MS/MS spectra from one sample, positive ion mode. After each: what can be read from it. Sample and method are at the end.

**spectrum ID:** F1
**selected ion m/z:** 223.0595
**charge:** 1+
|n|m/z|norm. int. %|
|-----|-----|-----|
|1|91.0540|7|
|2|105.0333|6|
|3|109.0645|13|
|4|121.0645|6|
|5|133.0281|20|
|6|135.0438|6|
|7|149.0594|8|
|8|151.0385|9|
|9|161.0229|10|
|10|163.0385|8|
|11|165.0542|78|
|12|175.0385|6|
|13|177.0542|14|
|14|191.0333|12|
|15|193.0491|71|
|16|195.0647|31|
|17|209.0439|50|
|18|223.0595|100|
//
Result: Ion formula C11H11O5+; adduct and structure open. RT = 7.3 min.
Peak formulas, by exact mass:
- m/z 91.0540 C7H7+ loss of C4H4O5
- m/z 105.0333 C7H5O+ loss of C4H6O4
- m/z 109.0645 C7H9O+ loss of C4H2O4
- m/z 121.0645 C8H9O+ loss of C3H2O4
- m/z 133.0281 C8H5O2+ loss of C3H6O3
- m/z 135.0438 C8H7O2+ loss of C3H4O3
- m/z 149.0594 C9H9O2+ loss of C2H2O3
- m/z 151.0385 C8H7O3+ loss of C3H4O2
- m/z 161.0229 C9H5O3+ loss of C2H6O2
- m/z 163.0385 C9H7O3+ loss of C2H4O2
- m/z 165.0542 C9H9O3+ loss of C2H2O2
- m/z 175.0385 C10H7O3+ loss of CH4O2
- m/z 177.0542 C10H9O3+ loss of CH2O2
- m/z 191.0333 C10H7O4+ loss of CH4O
- m/z 193.0491 C10H9O4+ loss of CH2O
- m/z 195.0647 C10H11O4+ loss of CO
- m/z 209.0439 C10H9O5+ loss of CH2
- m/z 223.0595 C11H11O5+ precursor

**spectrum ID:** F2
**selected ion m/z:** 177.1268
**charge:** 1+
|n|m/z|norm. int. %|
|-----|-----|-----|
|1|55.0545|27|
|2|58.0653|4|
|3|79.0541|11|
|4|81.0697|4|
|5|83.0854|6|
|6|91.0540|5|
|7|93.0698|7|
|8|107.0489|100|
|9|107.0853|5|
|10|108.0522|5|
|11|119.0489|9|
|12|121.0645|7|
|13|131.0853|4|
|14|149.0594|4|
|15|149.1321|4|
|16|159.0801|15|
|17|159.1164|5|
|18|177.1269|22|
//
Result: Ion formula C12H17O+; adduct and structure open. RT = 7.3 min.
Peak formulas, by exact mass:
- m/z 55.0545 C4H7+ loss of C8H10O
- m/z 79.0541 C6H7+ loss of C6H10O
- m/z 83.0854 C6H11+ loss of C6H6O
- m/z 91.0540 C7H7+ loss of C5H10O
- m/z 93.0698 C7H9+ loss of C5H8O
- m/z 107.0489 C7H7O+ loss of C5H10
- m/z 107.0853 C8H11+ loss of C4H6O
- m/z 119.0489 C8H7O+ loss of C4H10
- m/z 121.0645 C8H9O+ loss of C4H8
- m/z 131.0853 C10H11+ loss of C2H6O
- m/z 159.1164 C12H15+ loss of H2O
- m/z 177.1269 C12H17O+ precursor

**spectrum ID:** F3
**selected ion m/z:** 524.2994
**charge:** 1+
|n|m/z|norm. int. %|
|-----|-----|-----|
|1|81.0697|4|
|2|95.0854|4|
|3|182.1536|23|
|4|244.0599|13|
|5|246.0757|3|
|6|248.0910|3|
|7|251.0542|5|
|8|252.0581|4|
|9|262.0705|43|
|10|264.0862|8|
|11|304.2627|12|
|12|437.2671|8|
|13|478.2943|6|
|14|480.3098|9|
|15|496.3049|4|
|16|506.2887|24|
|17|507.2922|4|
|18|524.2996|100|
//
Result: Tentative composition C31H42NO6+. RT = 7.3 min.
Peak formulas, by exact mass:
- m/z 81.0697 C6H9+
- m/z 95.0854 C7H11+
- m/z 182.1536 C11H20NO+
- m/z 244.0599 C13H10NO4+
- m/z 246.0757 C13H12NO4+
- m/z 248.0910 C13H14NO4+
- m/z 251.0542 C12H11O6+
- m/z 262.0705 C13H12NO5+
- m/z 264.0862 C13H14NO5+
- m/z 304.2627 C20H34NO+
- m/z 437.2671 C28H37O4+ loss of C3H5NO2
- m/z 478.2943 C30H40NO4+ loss of CH2O2
- m/z 480.3098 C30H42NO4+ loss of CO2
- m/z 496.3049 C30H42NO5+ loss of CO
- m/z 506.2887 C31H40NO5+ loss of H2O
- m/z 524.2996 C31H42NO6+ precursor

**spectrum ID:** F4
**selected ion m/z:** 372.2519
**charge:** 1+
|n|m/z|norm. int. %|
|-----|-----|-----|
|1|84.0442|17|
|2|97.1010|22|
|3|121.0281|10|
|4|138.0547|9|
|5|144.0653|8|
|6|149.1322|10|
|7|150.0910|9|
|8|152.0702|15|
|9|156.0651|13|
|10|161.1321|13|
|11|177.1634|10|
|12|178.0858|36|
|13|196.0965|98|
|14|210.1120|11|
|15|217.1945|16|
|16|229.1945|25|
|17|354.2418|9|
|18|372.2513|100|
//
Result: Likely formula C23H33NO3 ([M+H]+, ion C23H34NO3+). RT = 7.3 min.
Peak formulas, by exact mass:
- m/z 84.0442 C4H6NO+
- m/z 97.1010 C7H13+
- m/z 121.0281 C7H5O2+
- m/z 138.0547 C7H8NO2+
- m/z 144.0653 C6H10NO3+
- m/z 149.1322 C11H17+
- m/z 150.0910 C9H12NO+
- m/z 152.0702 C8H10NO2+
- m/z 156.0651 C7H10NO3+
- m/z 161.1321 C12H17+
- m/z 177.1634 C13H21+ loss of C10H13NO3
- m/z 178.0858 C10H12NO2+ loss of C13H22O
- m/z 196.0965 C10H14NO3+ loss of C13H20
- m/z 210.1120 C11H16NO3+ loss of C12H18
- m/z 217.1945 C16H25+ loss of C7H9NO3
- m/z 229.1945 C17H25+ loss of C6H9NO3
- m/z 354.2418 C23H32NO2+ loss of H2O
- m/z 372.2513 C23H34NO3+ precursor

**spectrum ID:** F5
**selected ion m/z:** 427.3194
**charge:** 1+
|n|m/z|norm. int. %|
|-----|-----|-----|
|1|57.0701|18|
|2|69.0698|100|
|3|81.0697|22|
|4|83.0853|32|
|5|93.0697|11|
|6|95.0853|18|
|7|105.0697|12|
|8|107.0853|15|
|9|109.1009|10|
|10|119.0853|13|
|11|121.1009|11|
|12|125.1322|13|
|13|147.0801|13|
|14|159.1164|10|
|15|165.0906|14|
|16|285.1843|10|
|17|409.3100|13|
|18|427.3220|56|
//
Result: Level 3: related to the [M+H]+ ion of Ergosterol peroxide, CC(C)C(C)C=CC(C)C1CCC2C1(C)CCC1C23C=CC2(CC(O)CCC12C)OO3, with -H2 (-2.0157 Da). Ion C28H43O3+, neutral C28H42O3. The formula is firmer than the structure. RT = 7.3 min.
Peak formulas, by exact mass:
- m/z 57.0701 C4H9+
- m/z 69.0698 C5H9+
- m/z 81.0697 C6H9+
- m/z 83.0853 C6H11+
- m/z 93.0697 C7H9+
- m/z 95.0853 C7H11+
- m/z 105.0697 C8H9+
- m/z 107.0853 C8H11+
- m/z 109.1009 C8H13+
- m/z 119.0853 C9H11+
- m/z 147.0801 C10H11O+
- m/z 159.1164 C12H15+
- m/z 409.3100 C28H41O2+ loss of H2O
- m/z 427.3220 C28H43O3+ precursor

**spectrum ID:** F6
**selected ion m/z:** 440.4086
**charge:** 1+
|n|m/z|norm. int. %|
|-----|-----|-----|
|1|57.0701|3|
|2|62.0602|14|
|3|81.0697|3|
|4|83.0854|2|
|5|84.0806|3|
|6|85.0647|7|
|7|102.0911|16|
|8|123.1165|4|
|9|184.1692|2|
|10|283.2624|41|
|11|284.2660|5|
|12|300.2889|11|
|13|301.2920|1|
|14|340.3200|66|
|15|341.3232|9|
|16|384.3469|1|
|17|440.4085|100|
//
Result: Likely formula C27H53NO3 ([M+H]+, ion C27H54NO3+). Likely class: Fatty Acyls. RT = 7.3 min.
Candidates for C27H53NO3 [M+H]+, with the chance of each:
- CCCCCCCCCCCCCCCC(=O)OCCN1C(C)(C)CC(O)CC1(C)C (in silico): 0.20
- other: 0.80
Peak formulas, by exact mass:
- m/z 57.0701 C4H9+
- m/z 62.0602 C2H8NO+
- m/z 81.0697 C6H9+
- m/z 84.0806 C5H10N+
- m/z 85.0647 C5H9O+
- m/z 102.0911 C5H12NO+
- m/z 123.1165 C9H15+
- m/z 283.2624 C18H35O2+ loss of C9H19NO
- m/z 300.2889 C18H38NO2+ loss of C9H16O
- m/z 340.3200 C21H42NO2+ loss of C6H12O
- m/z 440.4085 C27H54NO3+ precursor

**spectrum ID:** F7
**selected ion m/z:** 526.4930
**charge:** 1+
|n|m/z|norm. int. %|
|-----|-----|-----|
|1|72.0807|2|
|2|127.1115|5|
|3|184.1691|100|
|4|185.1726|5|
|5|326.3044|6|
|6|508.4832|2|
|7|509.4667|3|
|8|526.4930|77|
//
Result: Likely formula C31H63N3O3 ([M+H]+, ion C31H64N3O3+). RT = 7.3 min.
Candidates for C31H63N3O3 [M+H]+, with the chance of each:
- CCCCCCCC(=O)NCCCNCCCCNC(=O)CCCCCCCCCCCCCCCO (in silico): 0.06
- CCCCCCCCCCCCCC(O)CC(=O)NCCCCNCCCNC(=O)CCCCCCC (in silico): 0.04
- other: 0.90
Peak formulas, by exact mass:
- m/z 127.1115 C8H15O+
- m/z 184.1691 C11H22NO+
- m/z 326.3044 C20H40NO2+
- m/z 526.4930 C31H64N3O3+ precursor

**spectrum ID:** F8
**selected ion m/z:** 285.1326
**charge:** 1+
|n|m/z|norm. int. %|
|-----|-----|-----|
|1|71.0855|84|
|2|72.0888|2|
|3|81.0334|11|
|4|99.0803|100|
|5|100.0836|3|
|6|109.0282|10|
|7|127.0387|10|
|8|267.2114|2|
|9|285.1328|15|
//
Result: Tentative composition C14H21O6+. RT = 7.4 min.
Peak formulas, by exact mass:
- m/z 71.0855 C5H11+
- m/z 81.0334 C5H5O+
- m/z 99.0803 C6H11O+ loss of C8H10O5
- m/z 109.0282 C6H5O2+ loss of C8H16O4
- m/z 127.0387 C6H7O3+ loss of C8H14O3
- m/z 285.1328 C14H21O6+ precursor

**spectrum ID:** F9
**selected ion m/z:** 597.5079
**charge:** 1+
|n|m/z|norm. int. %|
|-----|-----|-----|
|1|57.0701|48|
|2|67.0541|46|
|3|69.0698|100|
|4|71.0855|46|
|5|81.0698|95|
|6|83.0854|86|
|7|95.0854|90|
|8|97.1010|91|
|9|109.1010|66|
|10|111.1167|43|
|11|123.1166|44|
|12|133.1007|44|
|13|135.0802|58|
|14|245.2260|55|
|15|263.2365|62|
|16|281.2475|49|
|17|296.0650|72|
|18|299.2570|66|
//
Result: Ion formula C36H69O6+; adduct and structure open. Likely class: Fatty Acyls. RT = 7.4 min.
Peak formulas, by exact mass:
- m/z 57.0701 C4H9+
- m/z 67.0541 C5H7+
- m/z 69.0698 C5H9+
- m/z 71.0855 C5H11+
- m/z 81.0698 C6H9+
- m/z 83.0854 C6H11+
- m/z 95.0854 C7H11+
- m/z 97.1010 C7H13+
- m/z 109.1010 C8H13+
- m/z 111.1167 C8H15+
- m/z 123.1166 C9H15+
- m/z 133.1007 C10H13+
- m/z 135.0802 C9H11O+
- m/z 245.2260 C18H29+
- m/z 263.2365 C18H31O+
- m/z 281.2475 C18H33O2+
- m/z 299.2570 C18H35O3+

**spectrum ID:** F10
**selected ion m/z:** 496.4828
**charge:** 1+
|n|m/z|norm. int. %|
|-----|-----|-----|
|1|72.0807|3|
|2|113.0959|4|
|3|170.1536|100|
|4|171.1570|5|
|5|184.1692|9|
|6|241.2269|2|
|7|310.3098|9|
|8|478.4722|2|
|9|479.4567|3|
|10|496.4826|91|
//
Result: Likely formula C30H61N3O2 ([M+H]+, ion C30H62N3O2+). Likely class: Fatty Acyls. RT = 7.5 min.
Candidates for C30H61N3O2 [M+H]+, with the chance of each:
- CCCCCCCCCCCCCCCC(=O)NCCCCNCCCNC(=O)CCCCCC (in silico): 0.11
- other: 0.89
Peak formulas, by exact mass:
- m/z 170.1536 C10H20NO+
- m/z 184.1692 C11H22NO+
- m/z 310.3098 C20H40NO+ loss of C10H22N2O
- m/z 496.4826 C30H62N3O2+ precursor

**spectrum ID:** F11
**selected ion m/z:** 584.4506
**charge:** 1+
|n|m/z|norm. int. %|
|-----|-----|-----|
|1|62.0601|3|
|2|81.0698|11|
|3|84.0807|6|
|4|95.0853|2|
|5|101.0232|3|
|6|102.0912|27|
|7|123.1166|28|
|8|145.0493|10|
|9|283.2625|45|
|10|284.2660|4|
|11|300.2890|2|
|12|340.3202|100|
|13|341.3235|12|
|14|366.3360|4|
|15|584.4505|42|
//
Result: Likely formula C33H61NO7 ([M+H]+, ion C33H62NO7+). Likely class: Fatty Acyls. RT = 7.5 min.
Candidates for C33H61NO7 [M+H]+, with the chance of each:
- CCCCCCCCCCCCCCCC(=O)OCCN1C(C)(C)CC(OC(=O)CCC(=O)OCCO)CC1(C)C (in silico): 0.19
- other: 0.81
Peak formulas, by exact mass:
- m/z 81.0698 C6H9+
- m/z 84.0807 C5H10N+
- m/z 102.0912 C5H12NO+
- m/z 123.1166 C9H15+
- m/z 145.0493 C6H9O4+
- m/z 283.2625 C18H35O2+
- m/z 340.3202 C21H42NO2+
- m/z 366.3360 C23H44NO2+
- m/z 584.4505 C33H62NO7+ precursor

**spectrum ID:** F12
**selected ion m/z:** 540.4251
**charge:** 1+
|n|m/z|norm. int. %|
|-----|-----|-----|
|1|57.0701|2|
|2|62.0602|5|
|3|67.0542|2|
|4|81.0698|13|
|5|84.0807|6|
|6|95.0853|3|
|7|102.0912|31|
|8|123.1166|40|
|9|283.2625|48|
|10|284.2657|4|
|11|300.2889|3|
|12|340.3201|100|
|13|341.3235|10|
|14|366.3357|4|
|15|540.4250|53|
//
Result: Likely formula C31H57NO6 ([M+H]+, ion C31H58NO6+). Likely class: Fatty Acyls. RT = 7.5 min.
Candidates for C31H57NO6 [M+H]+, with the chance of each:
- CCCCCCCCCCCCCCCC(=O)OCCN1C(C)(C)CC(OC(=O)CCC(=O)O)CC1(C)C (in silico): 0.23
- other: 0.77
Peak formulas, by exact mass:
- m/z 62.0602 C2H8NO+
- m/z 81.0698 C6H9+
- m/z 84.0807 C5H10N+
- m/z 102.0912 C5H12NO+
- m/z 123.1166 C9H15+
- m/z 283.2625 C18H35O2+
- m/z 340.3201 C21H42NO2+
- m/z 366.3357 C23H44NO2+ loss of C8H14O4
- m/z 540.4250 C31H58NO6+ precursor

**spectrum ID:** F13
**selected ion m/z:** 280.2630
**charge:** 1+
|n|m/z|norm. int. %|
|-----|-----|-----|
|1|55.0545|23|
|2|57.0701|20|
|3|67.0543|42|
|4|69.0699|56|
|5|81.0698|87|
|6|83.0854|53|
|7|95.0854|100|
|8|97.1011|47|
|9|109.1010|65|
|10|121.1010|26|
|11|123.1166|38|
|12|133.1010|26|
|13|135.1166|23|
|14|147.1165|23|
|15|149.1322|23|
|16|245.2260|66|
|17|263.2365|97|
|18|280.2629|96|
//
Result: Ion formula C18H34NO+; adduct and structure open. Likely class: Fatty Acyls. RT = 7.5 min.
Peak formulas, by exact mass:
- m/z 55.0545 C4H7+
- m/z 57.0701 C4H9+
- m/z 67.0543 C5H7+
- m/z 69.0699 C5H9+
- m/z 81.0698 C6H9+ loss of C12H25NO
- m/z 83.0854 C6H11+ loss of C12H23NO
- m/z 95.0854 C7H11+ loss of C11H23NO
- m/z 97.1011 C7H13+ loss of C11H21NO
- m/z 109.1010 C8H13+ loss of C10H21NO
- m/z 123.1166 C9H15+ loss of C9H19NO
- m/z 133.1010 C10H13+ loss of C8H21NO
- m/z 135.1166 C10H15+ loss of C8H19NO
- m/z 147.1165 C11H15+ loss of C7H19NO
- m/z 149.1322 C11H17+ loss of C7H17NO
- m/z 245.2260 C18H29+ loss of H2O + NH3
- m/z 263.2365 C18H31O+ loss of NH3
- m/z 280.2629 C18H34NO+ precursor

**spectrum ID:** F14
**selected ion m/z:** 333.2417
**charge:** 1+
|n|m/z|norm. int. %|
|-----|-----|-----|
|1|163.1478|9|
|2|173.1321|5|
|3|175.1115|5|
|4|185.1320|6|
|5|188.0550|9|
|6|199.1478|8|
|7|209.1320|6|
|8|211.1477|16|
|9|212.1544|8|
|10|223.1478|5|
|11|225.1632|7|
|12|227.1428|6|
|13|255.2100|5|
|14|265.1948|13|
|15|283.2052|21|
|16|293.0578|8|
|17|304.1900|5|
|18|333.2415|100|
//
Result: Ion formula C21H33O3+; adduct and structure open. RT = 7.5 min.
Candidates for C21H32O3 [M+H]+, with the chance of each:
- Pseudoplexauric acid methyl ester (PAME), C=C(C(=O)OC)C1CCC(C)=CCCC(C)=CCCC2(C)OC2C1: 0.09
- C=CC1(C)C=C2C(O)CC3C(C)(C(=O)OC)CCCC3(C)C2CC1: 0.04
- COC(=O)C(C)C1=CC=C(C)CCC2OC2(C)CCC=C(C)CC1: 0.03
- other: 0.84
Peak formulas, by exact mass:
- m/z 163.1478 C12H19+ loss of C9H14O3
- m/z 173.1321 C13H17+ loss of C8H16O3
- m/z 175.1115 C12H15O+ loss of C9H18O2
- m/z 185.1320 C14H17+ loss of C7H16O3
- m/z 199.1478 C15H19+ loss of C6H14O3
- m/z 255.2100 C19H27+ loss of C2H6O3
- m/z 265.1948 C20H25+ loss of CH8O3
- m/z 283.2052 C20H27O+ loss of CH6O2
- m/z 333.2415 C21H33O3+ precursor

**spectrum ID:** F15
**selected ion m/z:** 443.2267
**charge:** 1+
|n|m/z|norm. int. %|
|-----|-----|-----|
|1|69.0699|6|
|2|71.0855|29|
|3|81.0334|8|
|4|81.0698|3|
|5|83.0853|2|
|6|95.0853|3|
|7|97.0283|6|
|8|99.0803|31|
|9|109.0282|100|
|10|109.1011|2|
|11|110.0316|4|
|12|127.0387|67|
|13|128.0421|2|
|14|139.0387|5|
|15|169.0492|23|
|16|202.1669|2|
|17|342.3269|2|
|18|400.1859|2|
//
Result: Ion formula C22H35O9+; adduct and structure open. RT = 7.5 min.
Peak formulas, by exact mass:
- m/z 69.0699 C5H9+
- m/z 71.0855 C5H11+
- m/z 81.0334 C5H5O+
- m/z 97.0283 C5H5O2+
- m/z 99.0803 C6H11O+
- m/z 109.0282 C6H5O2+
- m/z 127.0387 C6H7O3+
- m/z 139.0387 C7H7O3+
- m/z 169.0492 C8H9O4+

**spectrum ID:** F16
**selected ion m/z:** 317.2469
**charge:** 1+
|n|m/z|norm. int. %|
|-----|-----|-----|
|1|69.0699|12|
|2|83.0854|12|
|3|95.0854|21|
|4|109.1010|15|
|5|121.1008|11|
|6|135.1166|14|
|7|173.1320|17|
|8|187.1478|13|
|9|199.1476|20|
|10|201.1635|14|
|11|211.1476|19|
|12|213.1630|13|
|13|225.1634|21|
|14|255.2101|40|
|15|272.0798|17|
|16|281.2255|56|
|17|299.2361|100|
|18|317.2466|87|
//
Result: Likely formula C21H32O2 ([M+H]+, ion C21H33O2+). RT = 7.6 min.
Candidates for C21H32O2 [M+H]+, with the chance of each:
- 5beta-pregnan-3,20-dione, CC(=O)C1CCC2C3CCC4CC(=O)CCC4(C)C3CCC12C: 0.16
- CC12CCC(O)CC1=CCC1C2CCC2(C)C(CC=O)CCC12: 0.04
- other: 0.80
Peak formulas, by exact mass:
- m/z 69.0699 C5H9+
- m/z 83.0854 C6H11+
- m/z 95.0854 C7H11+
- m/z 109.1010 C8H13+
- m/z 135.1166 C10H15+ loss of C11H18O2
- m/z 173.1320 C13H17+ loss of C8H16O2
- m/z 187.1478 C14H19+ loss of C7H14O2
- m/z 199.1476 C15H19+ loss of C6H14O2
- m/z 201.1635 C15H21+ loss of C6H12O2
- m/z 213.1630 C16H21+ loss of C5H12O2
- m/z 255.2101 C19H27+ loss of C2H6O2
- m/z 281.2255 C21H29+ loss of 2 H2O
- m/z 299.2361 C21H31O+ loss of H2O
- m/z 317.2466 C21H33O2+ precursor

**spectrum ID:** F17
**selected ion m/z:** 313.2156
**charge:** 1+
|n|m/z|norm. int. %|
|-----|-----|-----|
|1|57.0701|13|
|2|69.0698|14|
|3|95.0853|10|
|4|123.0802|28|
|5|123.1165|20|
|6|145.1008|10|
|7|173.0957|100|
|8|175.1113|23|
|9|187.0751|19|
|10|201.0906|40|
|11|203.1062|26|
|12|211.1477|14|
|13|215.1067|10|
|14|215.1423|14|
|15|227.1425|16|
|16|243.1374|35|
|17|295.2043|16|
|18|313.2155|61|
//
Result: Ion formula C21H29O2+; adduct and structure open. RT = 7.6 min.
Peak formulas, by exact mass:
- m/z 57.0701 C4H9+
- m/z 69.0698 C5H9+
- m/z 95.0853 C7H11+
- m/z 123.0802 C8H11O+ loss of C13H18O
- m/z 123.1165 C9H15+ loss of C12H14O2
- m/z 145.1008 C11H13+ loss of C10H16O2
- m/z 173.0957 C12H13O+ loss of C9H16O
- m/z 175.1113 C12H15O+ loss of C9H14O
- m/z 187.0751 C12H11O2+ loss of C9H18
- m/z 201.0906 C13H13O2+ loss of C8H16
- m/z 203.1062 C13H15O2+ loss of C8H14
- m/z 211.1477 C16H19+ loss of C5H10O2
- m/z 215.1067 C14H15O2+ loss of C7H14
- m/z 215.1423 C15H19O+ loss of C6H10O
- m/z 227.1425 C16H19O+ loss of C5H10O
- m/z 243.1374 C16H19O2+ loss of C5H10
- m/z 295.2043 C21H27O+ loss of H2O
- m/z 313.2155 C21H29O2+ precursor

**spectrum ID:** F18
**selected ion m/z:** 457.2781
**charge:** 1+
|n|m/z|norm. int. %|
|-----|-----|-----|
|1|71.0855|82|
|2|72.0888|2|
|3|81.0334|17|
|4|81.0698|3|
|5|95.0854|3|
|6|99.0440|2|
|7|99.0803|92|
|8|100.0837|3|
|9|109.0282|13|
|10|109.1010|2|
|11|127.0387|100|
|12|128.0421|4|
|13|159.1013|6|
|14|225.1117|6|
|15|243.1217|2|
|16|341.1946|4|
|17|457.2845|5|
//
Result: Ion formula C24H41O8+; adduct and structure open. RT = 7.7 min.
Peak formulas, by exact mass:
- m/z 71.0855 C5H11+
- m/z 81.0334 C5H5O+
- m/z 99.0803 C6H11O+
- m/z 109.0282 C6H5O2+
- m/z 127.0387 C6H7O3+
- m/z 159.1013 C8H15O3+
- m/z 225.1117 C12H17O4+
- m/z 341.1946 C18H29O6+ loss of C6H12O2

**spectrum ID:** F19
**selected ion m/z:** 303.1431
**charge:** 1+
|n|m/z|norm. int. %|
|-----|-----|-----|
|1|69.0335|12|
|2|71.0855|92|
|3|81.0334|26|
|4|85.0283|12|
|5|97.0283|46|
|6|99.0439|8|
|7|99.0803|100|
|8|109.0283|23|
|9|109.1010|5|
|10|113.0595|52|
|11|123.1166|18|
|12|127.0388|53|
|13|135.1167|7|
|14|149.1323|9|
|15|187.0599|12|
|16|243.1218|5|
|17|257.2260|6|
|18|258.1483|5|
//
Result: Ion formula C14H23O7+; adduct and structure open. RT = 7.7 min.
Peak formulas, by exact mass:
- m/z 69.0335 C4H5O+
- m/z 71.0855 C5H11+
- m/z 81.0334 C5H5O+
- m/z 85.0283 C4H5O2+
- m/z 97.0283 C5H5O2+
- m/z 99.0439 C5H7O2+
- m/z 99.0803 C6H11O+
- m/z 109.0283 C6H5O2+ loss of C8H18O5
- m/z 109.1010 C8H13+ loss of C6H10O7
- m/z 113.0595 C6H9O2+ loss of C8H14O5
- m/z 123.1166 C9H15+ loss of C5H8O7
- m/z 127.0388 C6H7O3+ loss of C8H16O4
- m/z 135.1167 C10H15+ loss of C4H8O7
- m/z 149.1323 C11H17+ loss of C3H6O7
- m/z 187.0599 C8H11O5+ loss of C6H12O2
- m/z 243.1218 C12H19O5+ loss of C2H4O2

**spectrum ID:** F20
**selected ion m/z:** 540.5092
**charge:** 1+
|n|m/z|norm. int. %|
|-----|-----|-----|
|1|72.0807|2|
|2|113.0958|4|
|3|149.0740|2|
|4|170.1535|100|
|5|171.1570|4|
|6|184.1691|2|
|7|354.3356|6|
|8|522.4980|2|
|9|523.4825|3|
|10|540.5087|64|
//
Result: Tentative composition C32H66N3O3+. RT = 7.7 min.
Peak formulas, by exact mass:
- m/z 113.0958 C7H13O+
- m/z 170.1535 C10H20NO+
- m/z 354.3356 C22H44NO2+ loss of C10H22N2O
- m/z 540.5087 C32H66N3O3+ precursor

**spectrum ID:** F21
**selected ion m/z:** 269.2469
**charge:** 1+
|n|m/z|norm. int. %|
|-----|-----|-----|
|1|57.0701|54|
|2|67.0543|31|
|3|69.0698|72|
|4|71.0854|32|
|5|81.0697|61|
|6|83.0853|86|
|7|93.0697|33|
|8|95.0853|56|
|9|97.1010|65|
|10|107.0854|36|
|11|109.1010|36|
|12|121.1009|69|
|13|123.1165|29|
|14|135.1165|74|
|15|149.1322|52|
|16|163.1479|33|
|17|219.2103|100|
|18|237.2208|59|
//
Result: Ion formula C17H33O2+; adduct and structure open. Likely class: Fatty Acyls. RT = 7.7 min.
Candidates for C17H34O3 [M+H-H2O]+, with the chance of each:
- methyl 7-hydroxyhexadecanoate, CCCCCCCCCC(O)CCCCCC(=O)OC: 0.07
- methyl 10-hydroxyhexadecanoate, CCCCCCC(O)CCCCCCCCC(=O)OC: 0.07
- methyl 8-hydroxyhexadecanoate, CCCCCCCCC(O)CCCCCCC(=O)OC: 0.06
- methyl 6-hydroxyhexadecanoate, CCCCCCCCCCC(O)CCCCC(=O)OC: 0.05
- methyl 9-hydroxyhexadecanoate, CCCCCCCC(O)CCCCCCCC(=O)OC: 0.03
- other: 0.72
Peak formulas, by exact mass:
- m/z 57.0701 C4H9+
- m/z 67.0543 C5H7+
- m/z 69.0698 C5H9+
- m/z 71.0854 C5H11+ loss of C12H22O2
- m/z 81.0697 C6H9+ loss of C11H24O2
- m/z 83.0853 C6H11+ loss of C11H22O2
- m/z 93.0697 C7H9+ loss of C10H24O2
- m/z 95.0853 C7H11+ loss of C10H22O2
- m/z 97.1010 C7H13+ loss of C10H20O2
- m/z 107.0854 C8H11+ loss of C9H22O2
- m/z 109.1010 C8H13+ loss of C9H20O2
- m/z 123.1165 C9H15+ loss of C8H18O2
- m/z 135.1165 C10H15+ loss of C7H18O2
- m/z 219.2103 C16H27+ loss of CH6O2
- m/z 237.2208 C16H29O+ loss of CH4O

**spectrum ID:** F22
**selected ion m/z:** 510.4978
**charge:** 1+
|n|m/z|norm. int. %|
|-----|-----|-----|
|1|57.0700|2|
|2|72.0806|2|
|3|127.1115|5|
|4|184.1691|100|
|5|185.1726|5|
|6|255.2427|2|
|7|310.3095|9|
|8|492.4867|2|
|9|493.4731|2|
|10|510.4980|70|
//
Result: Likely formula C31H63N3O2 ([M+H]+, ion C31H64N3O2+). Likely class: Fatty Acyls. RT = 7.8 min.
Candidates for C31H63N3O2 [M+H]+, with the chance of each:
- CCCCCCCCCCCCCCCC(=O)NCCCCNCCCNC(=O)CCCCCCC (in silico): 0.20
- other: 0.80
Peak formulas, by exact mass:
- m/z 127.1115 C8H15O+
- m/z 184.1691 C11H22NO+
- m/z 310.3095 C20H40NO+
- m/z 510.4980 C31H64N3O2+ precursor

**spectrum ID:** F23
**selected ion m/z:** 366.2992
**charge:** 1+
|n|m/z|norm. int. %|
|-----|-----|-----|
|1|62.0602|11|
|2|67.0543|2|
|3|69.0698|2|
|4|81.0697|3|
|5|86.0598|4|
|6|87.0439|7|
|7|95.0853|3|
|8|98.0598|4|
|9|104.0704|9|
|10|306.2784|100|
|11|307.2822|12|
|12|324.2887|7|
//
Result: Likely formula C22H39NO3 ([M+H]+, ion C22H40NO3+). Likely class: Fatty Acyls. RT = 7.8 min.
Candidates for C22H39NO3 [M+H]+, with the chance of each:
- CCCCCC=CCC=CCCCCCCCC(=O)NCCOC(C)=O (in silico): 0.22
- other: 0.78
Peak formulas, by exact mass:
- m/z 62.0602 C2H8NO+
- m/z 87.0439 C4H7O2+
- m/z 104.0704 C4H10NO2+
- m/z 306.2784 C20H36NO+ loss of C2H4O2
- m/z 324.2887 C20H38NO2+ loss of C2H2O

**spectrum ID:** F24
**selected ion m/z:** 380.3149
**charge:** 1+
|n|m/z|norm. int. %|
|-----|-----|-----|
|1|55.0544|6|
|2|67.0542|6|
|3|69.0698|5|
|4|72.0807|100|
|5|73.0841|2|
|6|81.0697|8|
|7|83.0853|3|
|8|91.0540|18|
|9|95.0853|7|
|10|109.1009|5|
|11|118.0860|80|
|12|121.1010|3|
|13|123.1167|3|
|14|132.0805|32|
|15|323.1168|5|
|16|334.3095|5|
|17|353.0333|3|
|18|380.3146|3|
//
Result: Likely formula C23H41NO3 ([M+H]+, ion C23H42NO3+). Likely class: Carboxylic acids and derivatives. RT = 7.9 min.
Peak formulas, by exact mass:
- m/z 55.0544 C4H7+
- m/z 67.0542 C5H7+
- m/z 69.0698 C5H9+
- m/z 72.0807 C4H10N+
- m/z 81.0697 C6H9+
- m/z 91.0540 C7H7+
- m/z 95.0853 C7H11+
- m/z 109.1009 C8H13+
- m/z 118.0860 C5H12NO2+
- m/z 132.0805 C9H10N+
- m/z 334.3095 C22H40NO+ loss of CH2O2
- m/z 380.3146 C23H42NO3+ precursor

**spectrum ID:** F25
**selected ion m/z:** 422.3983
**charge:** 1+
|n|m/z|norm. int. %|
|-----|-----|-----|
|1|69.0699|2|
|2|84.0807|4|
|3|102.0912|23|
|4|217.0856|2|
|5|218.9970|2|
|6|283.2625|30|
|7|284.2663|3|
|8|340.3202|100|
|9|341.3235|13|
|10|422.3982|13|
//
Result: Ion formula C27H52NO2+; adduct and structure open. RT = 7.9 min.
Peak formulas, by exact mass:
- m/z 84.0807 C5H10N+
- m/z 102.0912 C5H12NO+
- m/z 283.2625 C18H35O2+ loss of C9H17N
- m/z 340.3202 C21H42NO2+ loss of C6H10
- m/z 422.3982 C27H52NO2+ precursor

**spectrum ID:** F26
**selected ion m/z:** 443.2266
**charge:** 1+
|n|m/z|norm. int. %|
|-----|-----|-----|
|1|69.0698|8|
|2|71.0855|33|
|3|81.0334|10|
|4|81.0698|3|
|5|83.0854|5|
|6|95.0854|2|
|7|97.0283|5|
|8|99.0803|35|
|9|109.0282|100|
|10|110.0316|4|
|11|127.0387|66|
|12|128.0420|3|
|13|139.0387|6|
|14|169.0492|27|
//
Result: Ion formula C22H35O9+; adduct and structure open. RT = 7.9 min.
Peak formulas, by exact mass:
- m/z 69.0698 C5H9+
- m/z 71.0855 C5H11+
- m/z 81.0334 C5H5O+
- m/z 83.0854 C6H11+
- m/z 97.0283 C5H5O2+
- m/z 99.0803 C6H11O+
- m/z 109.0282 C6H5O2+
- m/z 127.0387 C6H7O3+
- m/z 139.0387 C7H7O3+
- m/z 169.0492 C8H9O4+

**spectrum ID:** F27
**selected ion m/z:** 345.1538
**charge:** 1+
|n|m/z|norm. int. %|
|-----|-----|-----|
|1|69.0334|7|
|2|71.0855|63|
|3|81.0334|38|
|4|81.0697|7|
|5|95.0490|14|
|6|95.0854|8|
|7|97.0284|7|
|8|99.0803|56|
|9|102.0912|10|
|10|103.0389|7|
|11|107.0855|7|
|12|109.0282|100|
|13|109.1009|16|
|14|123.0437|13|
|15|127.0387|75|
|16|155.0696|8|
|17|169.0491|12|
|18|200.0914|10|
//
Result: Tentative composition C16H25O8+. RT = 8.0 min.
Peak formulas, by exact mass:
- m/z 69.0334 C4H5O+
- m/z 71.0855 C5H11+
- m/z 81.0334 C5H5O+
- m/z 81.0697 C6H9+
- m/z 95.0490 C6H7O+
- m/z 95.0854 C7H11+
- m/z 97.0284 C5H5O2+
- m/z 99.0803 C6H11O+
- m/z 103.0389 C4H7O3+
- m/z 107.0855 C8H11+
- m/z 109.0282 C6H5O2+
- m/z 109.1009 C8H13+
- m/z 123.0437 C7H7O2+
- m/z 127.0387 C6H7O3+
- m/z 155.0696 C8H11O3+ loss of C8H14O5
- m/z 169.0491 C8H9O4+ loss of C8H16O4

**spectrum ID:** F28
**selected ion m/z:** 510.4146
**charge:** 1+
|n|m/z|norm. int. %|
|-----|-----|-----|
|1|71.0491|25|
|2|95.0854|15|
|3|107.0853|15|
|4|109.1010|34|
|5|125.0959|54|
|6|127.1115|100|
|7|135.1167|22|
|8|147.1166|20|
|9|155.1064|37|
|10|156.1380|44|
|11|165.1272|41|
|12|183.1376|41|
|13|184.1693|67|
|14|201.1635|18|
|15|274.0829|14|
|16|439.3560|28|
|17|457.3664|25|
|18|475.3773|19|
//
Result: Ion formula C30H56NO5+; adduct and structure open. RT = 8.0 min.
Peak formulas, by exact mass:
- m/z 71.0491 C4H7O+
- m/z 95.0854 C7H11+
- m/z 107.0853 C8H11+
- m/z 109.1010 C8H13+
- m/z 125.0959 C8H13O+
- m/z 127.1115 C8H15O+
- m/z 135.1167 C10H15+
- m/z 147.1166 C11H15+
- m/z 155.1064 C9H15O2+
- m/z 156.1380 C9H18NO+
- m/z 165.1272 C11H17O+
- m/z 183.1376 C11H19O2+
- m/z 184.1693 C11H22NO+
- m/z 201.1635 C15H21+
- m/z 439.3560 C30H47O2+ loss of H9NO3
- m/z 457.3664 C30H49O3+ loss of 2 H2O + NH3
- m/z 475.3773 C30H51O4+ loss of H2O + NH3

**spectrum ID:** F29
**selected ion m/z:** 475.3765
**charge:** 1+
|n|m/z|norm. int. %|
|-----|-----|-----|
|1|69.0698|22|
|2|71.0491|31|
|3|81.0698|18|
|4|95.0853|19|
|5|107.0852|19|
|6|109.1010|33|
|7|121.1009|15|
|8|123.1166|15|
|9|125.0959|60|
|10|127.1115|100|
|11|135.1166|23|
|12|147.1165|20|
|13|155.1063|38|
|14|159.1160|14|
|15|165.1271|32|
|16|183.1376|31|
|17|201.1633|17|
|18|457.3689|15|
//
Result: Ion formula C30H51O4+; adduct and structure open. Likely class: Prenol lipids. Co-elutes with F28, which gives this ion as a fragment: possibly formed in the source. RT = 8.0 min.
Peak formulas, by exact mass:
- m/z 69.0698 C5H9+
- m/z 71.0491 C4H7O+
- m/z 81.0698 C6H9+
- m/z 95.0853 C7H11+
- m/z 107.0852 C8H11+
- m/z 109.1010 C8H13+
- m/z 123.1166 C9H15+
- m/z 125.0959 C8H13O+
- m/z 127.1115 C8H15O+
- m/z 135.1166 C10H15+
- m/z 147.1165 C11H15+
- m/z 155.1063 C9H15O2+
- m/z 159.1160 C12H15+
- m/z 165.1271 C11H17O+
- m/z 183.1376 C11H19O2+
- m/z 201.1633 C15H21+

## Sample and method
Organism: Alternaria
Acquired on: Q Exactive
Preparation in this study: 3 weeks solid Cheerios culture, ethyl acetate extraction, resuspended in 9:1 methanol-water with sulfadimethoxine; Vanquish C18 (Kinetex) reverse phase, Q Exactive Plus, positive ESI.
Time: 3 weeks
Material: fungal culture extract
Method: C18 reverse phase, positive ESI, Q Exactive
Extract: ethyl acetate
Data set: Chemical and Genetic Fungal Diversity
Keywords: LCMS, ALTERNARIA
MassIVE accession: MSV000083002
